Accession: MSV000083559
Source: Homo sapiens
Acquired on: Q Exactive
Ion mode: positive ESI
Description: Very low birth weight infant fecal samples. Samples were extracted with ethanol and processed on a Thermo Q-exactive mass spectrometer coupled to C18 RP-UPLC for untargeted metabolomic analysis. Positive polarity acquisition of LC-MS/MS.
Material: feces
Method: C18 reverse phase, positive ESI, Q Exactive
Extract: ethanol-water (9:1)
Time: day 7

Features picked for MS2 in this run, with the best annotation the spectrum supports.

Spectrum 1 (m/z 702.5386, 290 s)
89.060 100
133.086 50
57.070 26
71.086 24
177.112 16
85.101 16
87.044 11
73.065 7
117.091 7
Ion C35H76NO12+, likely [M+NH4]+ of C35H72O12; structure open. Estimated probability 0.96.
Assigned peaks: m/z 177.112 C8H17O4+ | m/z 133.086 C6H13O3+ | m/z 117.091 C6H13O2+ | m/z 89.060 C4H9O2+ | m/z 87.044 C4H7O2+ | m/z 85.101 C6H13+ | m/z 73.065 C4H9O+ | m/z 71.086 C5H11+ | m/z 57.070 C4H9+
Chance of each structure for C35H72O12 [M+NH4]+: CCCCCCCCCCCCCOCCOCCOCCOCCOCCOCCOCCOCCOCCOCCOCCO: 0.30 | CC(C)CCCCCCCCCCOCCOCCOCCOCCOCCOCCOCCOCCOCCOCCOCCO: 0.08 | other: 0.62

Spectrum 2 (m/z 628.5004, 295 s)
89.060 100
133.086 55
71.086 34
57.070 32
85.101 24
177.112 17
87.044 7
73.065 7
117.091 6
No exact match. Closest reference: Polidocanol, CCCCCCCCCCCCOCCOCCOCCOCCOCCOCCOCCOCCOCCO ([M+NH4]+ 600.4681), shifted by +28.0313 (+C2H4). That gives C32H66O10 ([M+NH4]+). Most simply C2H4 more (chain two carbons longer, or two methyls), position undetermined.
Assigned peaks: m/z 177.112 C8H17O4+ | m/z 133.086 C6H13O3+ | m/z 117.091 C6H13O2+ | m/z 89.060 C4H9O2+ | m/z 87.044 C4H7O2+ | m/z 85.101 C6H13+ | m/z 73.065 C4H9O+ | m/z 71.086 C5H11+ | m/z 57.070 C4H9+

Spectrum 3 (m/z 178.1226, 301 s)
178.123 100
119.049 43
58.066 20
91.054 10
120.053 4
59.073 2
Composition C11H16NO+; not identified further. Estimated probability 1.00.
Assigned peaks: m/z 178.123 C11H16NO+ (precursor) | m/z 119.049 C8H7O+ | m/z 91.054 C7H7+ | m/z 58.066 C3H8N+
Chance of each structure for C11H16NO [M]+: (3-formylphenyl)methyl-trimethylazanium, C[N+](C)(C)Cc1cccc(C=O)c1: 0.34 | (2-formylphenyl)methyl-trimethylazanium, C[N+](C)(C)Cc1ccccc1C=O: 0.27 | trimethyl(phenacyl)azanium, C[N+](C)(C)CC(=O)c1ccccc1: 0.16 | (4-formylphenyl)methyl-trimethylazanium, C[N+](C)(C)Cc1ccc(C=O)cc1: 0.04 | other: 0.19

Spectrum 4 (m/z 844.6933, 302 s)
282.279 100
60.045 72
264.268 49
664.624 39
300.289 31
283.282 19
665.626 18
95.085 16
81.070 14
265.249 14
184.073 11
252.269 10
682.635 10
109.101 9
Ion C48H94NO10+, likely [M+H]+ of C48H93NO10; structure open. Estimated probability 0.97.
Assigned peaks: m/z 682.635 C42H84NO5+ | m/z 664.624 C42H82NO4+ | m/z 300.289 C18H38NO2+ | m/z 282.279 C18H36NO+ | m/z 264.268 C18H34N+ | m/z 252.269 C17H34N+ | m/z 184.073 C9H12O4+• | m/z 109.101 C8H13+ | m/z 95.085 C7H11+ | m/z 81.070 C6H9+ | m/z 60.045 C2H6NO+

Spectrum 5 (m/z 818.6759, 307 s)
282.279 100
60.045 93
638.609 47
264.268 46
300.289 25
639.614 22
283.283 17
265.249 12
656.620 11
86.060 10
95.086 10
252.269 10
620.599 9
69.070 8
Ion C46H92NO10+, likely [M+H]+ of C46H91NO10; structure open. Estimated probability 0.99.
Assigned peaks: m/z 656.620 C40H82NO5+ | m/z 638.609 C40H80NO4+ | m/z 620.599 C40H78NO3+ | m/z 300.289 C18H38NO2+ | m/z 282.279 C18H36NO+ | m/z 264.268 C18H34N+ | m/z 252.269 C17H34N+ | m/z 95.086 C7H11+ | m/z 86.060 C4H8NO+ | m/z 69.070 C5H9+ | m/z 60.045 C2H6NO+

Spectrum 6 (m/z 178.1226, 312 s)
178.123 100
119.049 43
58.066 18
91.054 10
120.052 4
Composition C11H16NO+; not identified further. Estimated probability 1.00.
Assigned peaks: m/z 178.123 C11H16NO+ (precursor) | m/z 119.049 C8H7O+ | m/z 91.054 C7H7+ | m/z 58.066 C3H8N+
Chance of each structure for C11H16NO [M]+: (3-formylphenyl)methyl-trimethylazanium, C[N+](C)(C)Cc1cccc(C=O)c1: 0.34 | (2-formylphenyl)methyl-trimethylazanium, C[N+](C)(C)Cc1ccccc1C=O: 0.27 | trimethyl(phenacyl)azanium, C[N+](C)(C)CC(=O)c1ccccc1: 0.16 | (4-formylphenyl)methyl-trimethylazanium, C[N+](C)(C)Cc1ccc(C=O)cc1: 0.04 | other: 0.19

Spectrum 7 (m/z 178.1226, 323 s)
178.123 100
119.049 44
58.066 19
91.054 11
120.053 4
Composition C11H16NO+; not identified further. Estimated probability 1.00.
Assigned peaks: m/z 178.123 C11H16NO+ (precursor) | m/z 119.049 C8H7O+ | m/z 91.054 C7H7+ | m/z 58.066 C3H8N+
Chance of each structure for C11H16NO [M]+: (3-formylphenyl)methyl-trimethylazanium, C[N+](C)(C)Cc1cccc(C=O)c1: 0.34 | (2-formylphenyl)methyl-trimethylazanium, C[N+](C)(C)Cc1ccccc1C=O: 0.27 | trimethyl(phenacyl)azanium, C[N+](C)(C)CC(=O)c1ccccc1: 0.16 | (4-formylphenyl)methyl-trimethylazanium, C[N+](C)(C)Cc1ccc(C=O)cc1: 0.04 | other: 0.19

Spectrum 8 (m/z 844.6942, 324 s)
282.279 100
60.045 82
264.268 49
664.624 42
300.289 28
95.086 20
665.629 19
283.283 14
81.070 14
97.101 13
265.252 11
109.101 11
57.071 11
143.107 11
Ion C48H94NO10+, likely [M+H]+ of C48H93NO10; structure open. Estimated probability 0.95.
Assigned peaks: m/z 664.624 C42H82NO4+ | m/z 300.289 C18H38NO2+ | m/z 282.279 C18H36NO+ | m/z 265.252 C18H33O+ | m/z 264.268 C18H34N+ | m/z 143.107 C8H15O2+ | m/z 109.101 C8H13+ | m/z 97.101 C7H13+ | m/z 95.086 C7H11+ | m/z 81.070 C6H9+ | m/z 60.045 C2H6NO+ | m/z 57.071 C4H9+

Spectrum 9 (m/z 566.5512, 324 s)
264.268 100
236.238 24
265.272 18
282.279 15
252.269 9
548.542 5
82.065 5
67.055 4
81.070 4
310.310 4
ceramide; Cer 18:1;O2/18:0; C36H71NO3; [M+H]+.
Assigned peaks: m/z 548.542 C36H70NO2+ | m/z 310.310 C20H40NO+ | m/z 282.279 C18H36NO+ | m/z 264.268 C18H34N+ | m/z 252.269 C17H34N+ | m/z 236.238 C16H30N+ | m/z 82.065 C5H8N+ | m/z 81.070 C6H9+ | m/z 67.055 C5H7+

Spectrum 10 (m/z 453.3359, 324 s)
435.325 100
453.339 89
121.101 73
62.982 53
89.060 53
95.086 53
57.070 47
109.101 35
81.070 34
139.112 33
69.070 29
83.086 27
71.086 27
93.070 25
Composition C30H45O3+; not identified further. Estimated probability 1.00.
Assigned peaks: m/z 453.339 C30H45O3+ (precursor) | m/z 435.325 C30H43O2+ | m/z 139.112 C9H15O+ | m/z 109.101 C8H13+ | m/z 95.086 C7H11+ | m/z 93.070 C7H9+ | m/z 83.086 C6H11+ | m/z 81.070 C6H9+ | m/z 71.086 C5H11+ | m/z 69.070 C5H9+ | m/z 57.070 C4H9+

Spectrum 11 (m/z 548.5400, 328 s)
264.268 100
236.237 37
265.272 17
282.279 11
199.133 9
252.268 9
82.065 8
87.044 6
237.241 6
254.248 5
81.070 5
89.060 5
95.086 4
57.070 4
[M+H-H2O]+ of Cer 36:1;O2, C36H71NO3 (rule-based lipid annotation). Only the total of carbons and double bonds is known.
Assigned peaks: m/z 282.279 C18H36NO+ | m/z 264.268 C18H34N+ | m/z 254.248 C16H32NO+ | m/z 252.268 C17H34N+ | m/z 236.237 C16H30N+ | m/z 95.086 C7H11+ | m/z 87.044 C4H7O2+ | m/z 82.065 C5H8N+ | m/z 81.070 C6H9+ | m/z 57.070 C4H9+

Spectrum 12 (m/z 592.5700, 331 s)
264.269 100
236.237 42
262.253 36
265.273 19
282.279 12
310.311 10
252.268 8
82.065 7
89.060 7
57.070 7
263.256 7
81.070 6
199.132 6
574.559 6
Ion C38H74NO3+, likely [M+H]+ of C38H73NO3; structure open. Estimated probability 0.96.
Assigned peaks: m/z 574.559 C38H72NO2+ | m/z 310.311 C20H40NO+ | m/z 282.279 C18H36NO+ | m/z 264.269 C18H34N+ | m/z 262.253 C18H32N+ | m/z 252.268 C17H34N+ | m/z 236.237 C16H30N+ | m/z 199.132 C11H19O3+ | m/z 82.065 C5H8N+ | m/z 81.070 C6H9+ | m/z 57.070 C4H9+

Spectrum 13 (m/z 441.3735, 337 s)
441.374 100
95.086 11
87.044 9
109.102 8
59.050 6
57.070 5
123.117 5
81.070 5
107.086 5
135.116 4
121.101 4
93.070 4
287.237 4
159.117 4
Ion C30H49O2+, likely [M+H]+ of C30H48O2; structure open. Class: Prenol lipids. Estimated probability 0.91.
Assigned peaks: m/z 441.374 C30H49O2+ (precursor) | m/z 287.237 C20H31O+ | m/z 159.117 C12H15+ | m/z 135.116 C10H15+ | m/z 123.117 C9H15+ | m/z 109.102 C8H13+ | m/z 107.086 C8H11+ | m/z 95.086 C7H11+ | m/z 93.070 C7H9+ | m/z 87.044 C4H7O2+ | m/z 81.070 C6H9+ | m/z 59.050 C3H7O+ | m/z 57.070 C4H9+

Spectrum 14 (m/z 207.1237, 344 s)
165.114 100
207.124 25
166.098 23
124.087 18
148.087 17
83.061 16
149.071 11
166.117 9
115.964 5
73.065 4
Ion C10H15N4O+, likely [M+H]+ of C10H14N4O; structure open. Estimated probability 0.80.
Assigned peaks: m/z 207.124 C10H15N4O+ (precursor) | m/z 166.098 C8H12N3O+ | m/z 165.114 C8H13N4+ | m/z 149.071 C8H9N2O+ | m/z 148.087 C8H10N3+ | m/z 124.087 C6H10N3+ | m/z 83.061 C4H7N2+ | m/z 73.065 C4H9O+

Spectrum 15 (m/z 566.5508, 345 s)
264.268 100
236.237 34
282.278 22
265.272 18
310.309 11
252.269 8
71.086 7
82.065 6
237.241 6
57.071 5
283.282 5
Fragments are those of a ceramide. Mass fits Cer 36:1;O2, C36H71NO3, as [M+H]+.
Assigned peaks: m/z 310.309 C20H40NO+ | m/z 282.278 C18H36NO+ | m/z 264.268 C18H34N+ | m/z 252.269 C17H34N+ | m/z 236.237 C16H30N+ | m/z 82.065 C5H8N+ | m/z 71.086 C5H11+ | m/z 57.071 C4H9+

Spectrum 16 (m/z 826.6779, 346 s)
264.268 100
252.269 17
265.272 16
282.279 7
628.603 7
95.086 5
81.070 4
Ion C48H92NO9+, likely [M+H]+ of C48H91NO9; structure open. Estimated probability 0.98.
Assigned peaks: m/z 628.603 C42H78NO2+ | m/z 282.279 C18H36NO+ | m/z 264.268 C18H34N+ | m/z 252.269 C17H34N+ | m/z 95.086 C7H11+ | m/z 81.070 C6H9+

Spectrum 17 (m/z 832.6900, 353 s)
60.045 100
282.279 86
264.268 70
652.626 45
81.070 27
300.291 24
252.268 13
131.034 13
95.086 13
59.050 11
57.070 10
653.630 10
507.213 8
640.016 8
Ion C47H94NO10+, likely [M+H]+ of C47H93NO10; structure open. Estimated probability 0.93.
Assigned peaks: m/z 652.626 C41H82NO4+ | m/z 300.291 C18H38NO2+ | m/z 282.279 C18H36NO+ | m/z 264.268 C18H34N+ | m/z 252.268 C17H34N+ | m/z 131.034 C5H7O4+ | m/z 95.086 C7H11+ | m/z 81.070 C6H9+ | m/z 60.045 C2H6NO+ | m/z 59.050 C3H7O+ | m/z 57.070 C4H9+

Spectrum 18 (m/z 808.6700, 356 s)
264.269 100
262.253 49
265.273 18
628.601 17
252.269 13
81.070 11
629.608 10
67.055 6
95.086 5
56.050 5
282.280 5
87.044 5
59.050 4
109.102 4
hexosylceramide; HexCer 42:3;O2; C48H89NO8; [M+H]+.
Assigned peaks: m/z 629.608 C39H81O5+ | m/z 628.601 C42H78NO2+ | m/z 282.280 C18H36NO+ | m/z 264.269 C18H34N+ | m/z 262.253 C18H32N+ | m/z 252.269 C17H34N+ | m/z 109.102 C8H13+ | m/z 95.086 C7H11+ | m/z 87.044 C4H7O2+ | m/z 81.070 C6H9+ | m/z 67.055 C5H7+ | m/z 59.050 C3H7O+ | m/z 56.050 C3H6N+

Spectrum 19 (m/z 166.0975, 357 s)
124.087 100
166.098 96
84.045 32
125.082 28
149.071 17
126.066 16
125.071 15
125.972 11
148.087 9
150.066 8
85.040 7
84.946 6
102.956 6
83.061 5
Composition C8H12N3O+; not identified further. Estimated probability 1.00.
Assigned peaks: m/z 166.098 C8H12N3O+ (precursor) | m/z 150.066 C7H8N3O+ | m/z 149.071 C8H9N2O+ | m/z 148.087 C8H10N3+ | m/z 126.066 C5H8N3O+ | m/z 125.071 C6H9N2O+ | m/z 124.087 C6H10N3+ | m/z 85.040 C3H5N2O+ | m/z 84.045 C4H6NO+ | m/z 83.061 C4H7N2+

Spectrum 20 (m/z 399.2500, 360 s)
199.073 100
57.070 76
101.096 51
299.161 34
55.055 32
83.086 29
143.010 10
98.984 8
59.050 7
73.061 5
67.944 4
Best structure, with high confidence: Tri(butoxyethyl)phosphate, CCCCOCCOP(=O)(OCCOCCCC)OCCOCCCC (C18H39O7P, [M+H]+). Estimated probability 0.97.
Assigned peaks: m/z 299.161 C12H28O6P+ | m/z 199.073 C6H16O5P+ | m/z 143.010 C2H8O5P+ | m/z 101.096 C6H13O+ | m/z 98.984 H4O4P+ | m/z 83.086 C6H11+ | m/z 59.050 C3H7O+ | m/z 57.070 C4H9+ | m/z 55.055 C4H7+
Chance of each structure for C18H39O7P [M+H]+: Tri(butoxyethyl)phosphate, CCCCOCCOP(=O)(OCCOCCCC)OCCOCCCC: 0.97 | other: 0.03

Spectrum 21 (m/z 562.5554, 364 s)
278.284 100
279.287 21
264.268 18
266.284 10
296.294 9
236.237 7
Ion C37H72NO2+, likely [M+H-H2O]+ of C37H73NO3; structure open. Class: Sphingolipids. Estimated probability 0.94.
Assigned peaks: m/z 296.294 C19H38NO+ | m/z 278.284 C19H36N+ | m/z 266.284 C18H36N+ | m/z 264.268 C18H34N+ | m/z 236.237 C16H30N+

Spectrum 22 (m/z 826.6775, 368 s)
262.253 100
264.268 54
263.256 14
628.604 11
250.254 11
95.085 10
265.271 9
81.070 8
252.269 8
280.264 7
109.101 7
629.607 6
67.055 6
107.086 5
Ion C48H92NO9+, likely [M+H]+ of C48H91NO9; structure open. Class: Sphingolipids. Estimated probability 0.96.
Assigned peaks: m/z 629.607 C39H81O5+ | m/z 628.604 C42H78NO2+ | m/z 280.264 C18H34NO+ | m/z 264.268 C18H34N+ | m/z 262.253 C18H32N+ | m/z 252.269 C17H34N+ | m/z 250.254 C17H32N+ | m/z 109.101 C8H13+ | m/z 107.086 C8H11+ | m/z 95.085 C7H11+ | m/z 81.070 C6H9+ | m/z 67.055 C5H7+

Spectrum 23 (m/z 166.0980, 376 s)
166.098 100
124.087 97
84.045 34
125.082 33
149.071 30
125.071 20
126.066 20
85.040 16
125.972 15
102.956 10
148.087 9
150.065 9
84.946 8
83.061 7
Composition C8H12N3O+; not identified further. Estimated probability 1.00.
Assigned peaks: m/z 166.098 C8H12N3O+ (precursor) | m/z 149.071 C8H9N2O+ | m/z 148.087 C8H10N3+ | m/z 126.066 C5H8N3O+ | m/z 125.071 C6H9N2O+ | m/z 124.087 C6H10N3+ | m/z 85.040 C3H5N2O+ | m/z 84.045 C4H6NO+ | m/z 83.061 C4H7N2+

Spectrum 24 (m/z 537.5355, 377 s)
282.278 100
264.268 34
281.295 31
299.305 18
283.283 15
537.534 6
Ion formula probably C34H69N2O2+. Estimated probability 0.63.
Assigned peaks: m/z 537.534 C34H69N2O2+ (precursor) | m/z 299.305 C18H39N2O+ | m/z 282.278 C18H36NO+ | m/z 281.295 C18H37N2+ | m/z 264.268 C18H34N+
Chance of each structure for C34H68N2O2 [M+H]+: N-[2-(hexadecanoylamino)ethyl]hexadecanamide, CCCCCCCCCCCCCCCC(=O)NCCNC(=O)CCCCCCCCCCCCCCC: 0.33 | N-(2-aminoethyl)-N-hexadecanoylhexadecanamide, CCCCCCCCCCCCCCCC(=O)N(CCN)C(=O)CCCCCCCCCCCCCCC: 0.04 | other: 0.63

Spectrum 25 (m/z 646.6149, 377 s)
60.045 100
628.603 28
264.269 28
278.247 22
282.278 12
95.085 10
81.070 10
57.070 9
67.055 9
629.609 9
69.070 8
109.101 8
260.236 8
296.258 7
Ion formula probably C42H80NO3+. Estimated probability 0.70.
Assigned peaks: m/z 628.603 C42H78NO2+ | m/z 296.258 C18H34NO2+ | m/z 282.278 C18H36NO+ | m/z 278.247 C18H32NO+ | m/z 264.269 C18H34N+ | m/z 260.236 C18H30N+ | m/z 109.101 C8H13+ | m/z 95.085 C7H11+ | m/z 81.070 C6H9+ | m/z 69.070 C5H9+ | m/z 67.055 C5H7+ | m/z 60.045 C2H6NO+ | m/z 57.070 C4H9+

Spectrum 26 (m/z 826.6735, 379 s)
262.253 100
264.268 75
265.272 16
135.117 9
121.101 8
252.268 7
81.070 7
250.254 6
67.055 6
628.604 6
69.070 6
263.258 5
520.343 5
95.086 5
Ion C48H92NO9+, likely [M+H]+ of C48H91NO9; structure open. Estimated probability 0.95.
Assigned peaks: m/z 628.604 C42H78NO2+ | m/z 264.268 C18H34N+ | m/z 262.253 C18H32N+ | m/z 252.268 C17H34N+ | m/z 250.254 C17H32N+ | m/z 135.117 C10H15+ | m/z 95.086 C7H11+ | m/z 81.070 C6H9+ | m/z 69.070 C5H9+ | m/z 67.055 C5H7+

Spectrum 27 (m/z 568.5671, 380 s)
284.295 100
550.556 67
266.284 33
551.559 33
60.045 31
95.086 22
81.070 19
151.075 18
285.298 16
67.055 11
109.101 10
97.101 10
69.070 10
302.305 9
C36H73NO3, [M+H]+: Cer 36:0;O2 or an isomer (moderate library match).
Assigned peaks: m/z 550.556 C36H72NO2+ | m/z 302.305 C18H40NO2+ | m/z 284.295 C18H38NO+ | m/z 266.284 C18H36N+ | m/z 109.101 C8H13+ | m/z 97.101 C7H13+ | m/z 95.086 C7H11+

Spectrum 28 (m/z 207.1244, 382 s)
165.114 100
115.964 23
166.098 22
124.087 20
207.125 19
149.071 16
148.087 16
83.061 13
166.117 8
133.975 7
Composition C10H15N4O+; not identified further. Estimated probability 0.95.
Assigned peaks: m/z 207.125 C10H15N4O+ (precursor) | m/z 166.098 C8H12N3O+ | m/z 165.114 C8H13N4+ | m/z 149.071 C8H9N2O+ | m/z 148.087 C8H10N3+ | m/z 124.087 C6H10N3+ | m/z 83.061 C4H7N2+

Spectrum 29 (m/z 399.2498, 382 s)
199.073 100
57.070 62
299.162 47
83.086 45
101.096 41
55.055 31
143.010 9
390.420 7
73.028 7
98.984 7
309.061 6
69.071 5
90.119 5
Best structure, with high confidence: Tri(butoxyethyl)phosphate, CCCCOCCOP(=O)(OCCOCCCC)OCCOCCCC (C18H39O7P, [M+H]+). Estimated probability 0.96.
Assigned peaks: m/z 299.162 C12H28O6P+ | m/z 199.073 C6H16O5P+ | m/z 143.010 C2H8O5P+ | m/z 101.096 C6H13O+ | m/z 98.984 H4O4P+ | m/z 83.086 C6H11+ | m/z 73.028 C3H5O2+ | m/z 69.071 C5H9+ | m/z 57.070 C4H9+ | m/z 55.055 C4H7+
Chance of each structure for C18H39O7P [M+H]+: Tri(butoxyethyl)phosphate, CCCCOCCOP(=O)(OCCOCCCC)OCCOCCCC: 0.96 | other: 0.04

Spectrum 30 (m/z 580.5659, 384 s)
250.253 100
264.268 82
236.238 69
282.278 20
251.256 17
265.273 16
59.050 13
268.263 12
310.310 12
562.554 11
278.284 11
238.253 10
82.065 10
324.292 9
[M+H]+ of Cer 37:1;O2, C37H73NO3 (rule-based lipid annotation).
Assigned peaks: m/z 562.554 C37H72NO2+ | m/z 324.292 C20H38NO2+ | m/z 310.310 C20H40NO+ | m/z 282.278 C18H36NO+ | m/z 278.284 C19H36N+ | m/z 268.263 C17H34NO+ | m/z 264.268 C18H34N+ | m/z 250.253 C17H32N+ | m/z 238.253 C16H32N+ | m/z 236.238 C16H30N+ | m/z 82.065 C5H8N+ | m/z 59.050 C3H7O+

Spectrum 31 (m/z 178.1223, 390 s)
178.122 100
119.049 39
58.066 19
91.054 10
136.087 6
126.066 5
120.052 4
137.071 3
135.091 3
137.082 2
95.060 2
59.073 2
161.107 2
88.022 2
Composition C11H16NO+; not identified further. Estimated probability 1.00.
Assigned peaks: m/z 178.122 C11H16NO+ (precursor) | m/z 119.049 C8H7O+ | m/z 91.054 C7H7+ | m/z 58.066 C3H8N+
Chance of each structure for C11H16NO [M]+: (2-formylphenyl)methyl-trimethylazanium, C[N+](C)(C)Cc1ccccc1C=O: 0.08 | (3-formylphenyl)methyl-trimethylazanium, C[N+](C)(C)Cc1cccc(C=O)c1: 0.05 | other: 0.87

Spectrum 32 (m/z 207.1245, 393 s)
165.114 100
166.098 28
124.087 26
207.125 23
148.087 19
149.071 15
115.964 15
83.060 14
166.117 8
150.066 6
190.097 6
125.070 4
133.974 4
Ion C10H15N4O+, likely [M+H]+ of C10H14N4O; structure open. Estimated probability 0.78.
Assigned peaks: m/z 207.125 C10H15N4O+ (precursor) | m/z 190.097 C10H12N3O+ | m/z 166.098 C8H12N3O+ | m/z 165.114 C8H13N4+ | m/z 150.066 C7H8N3O+ | m/z 149.071 C8H9N2O+ | m/z 148.087 C8H10N3+ | m/z 125.070 C6H9N2O+ | m/z 124.087 C6H10N3+ | m/z 83.060 C4H7N2+

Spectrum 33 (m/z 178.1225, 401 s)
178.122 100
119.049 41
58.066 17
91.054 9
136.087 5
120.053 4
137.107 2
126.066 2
Composition C11H16NO+; not identified further. Estimated probability 1.00.
Assigned peaks: m/z 178.122 C11H16NO+ (precursor) | m/z 119.049 C8H7O+ | m/z 91.054 C7H7+ | m/z 58.066 C3H8N+
Chance of each structure for C11H16NO [M]+: (2-formylphenyl)methyl-trimethylazanium, C[N+](C)(C)Cc1ccccc1C=O: 0.08 | (3-formylphenyl)methyl-trimethylazanium, C[N+](C)(C)Cc1cccc(C=O)c1: 0.05 | other: 0.87
